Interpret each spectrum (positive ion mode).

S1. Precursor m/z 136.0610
peaks = [(119.034,100,"C5H3N4+ loss of NH3"),(136.062,57,"C5H6N5+ precursor"),(92.024,17,"C4H2N3+ loss of CH4N2"),(120.037,10),(109.051,7,"C4H5N4+ loss of HCN"),(94.038,5),(65.013,3),(82.040,3),(93.027,2),(94.064,1),(121.091,1),(95.045,1)]
Ion formula C5H6N5+; adduct and structure open. Confidence 1.00. Elutes at 0.2 min.

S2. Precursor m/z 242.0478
peaks = [(154.032,100,"C7H8NOS+ loss of C3H4O3"),(140.015,84,"C6H6NOS+ loss of C4H6O3"),(109.051,31,"C6H7NO+•"),(110.059,26,"C6H8NO+ loss of C4H4O3S"),(182.028,18),(164.999,17,"C8H5O2S+ loss of C2H7NO2"),(141.024,16,"C6H7NOS+•"),(200.036,15,"C8H10NO3S+ loss of C2H2O"),(136.021,11,"C7H6NS+ loss of C3H6O4"),(111.062,10),(137.004,7),(111.044,7,"C6H7O2+ loss of C4H5NO2S"),(123.013,6),(112.019,6)]
Ion C10H12NO4S+, likely [M+H]+ of C10H11NO4S; structure open. Confidence 0.91. Elutes at 2.6 min.
Structure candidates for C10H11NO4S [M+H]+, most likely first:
2-(5-acetamido-2-hydroxyphenyl)sulfanylacetic acid, CC(=O)Nc1ccc(O)c(SCC(=O)O)c1: 0.43
CC(=O)Nc1cc(SCC(=O)O)ccc1O (in silico): 0.05
none of these: 0.52

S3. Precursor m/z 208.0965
peaks = [(120.080,100,"C8H10N+ phenylalanine immonium"),(103.054,17,"C8H7+ loss of C3H7NO3"),(121.084,12),(77.039,3,"C6H5+ phenyl"),(105.070,3),(120.057,3),(93.068,3),(135.043,2),(102.043,2),(131.050,2),(91.055,2),(79.053,2,"C6H7+ loss of C5H7NO3"),(174.986,2),(107.047,2)]
C11H13NO3, seen as [M+H]+. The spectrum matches N-acetylphenylalanine, CC(=O)NC(Cc1ccccc1)C(=O)O (MSI level 2). (Organic acids and derivatives / Carboxylic acids and derivatives). Elutes at 2.8 min.

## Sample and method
Source: Trichosporiella cerebriformis
Acquired on: impact HD
Preparation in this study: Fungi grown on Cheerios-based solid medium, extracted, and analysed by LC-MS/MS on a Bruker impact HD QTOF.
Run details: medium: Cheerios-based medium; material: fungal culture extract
Title: Metabolomic fungi samples grown on a Cheerios-based medium UPDATED
Keywords: Metabolomic, fungi, Microbes, Cheerios
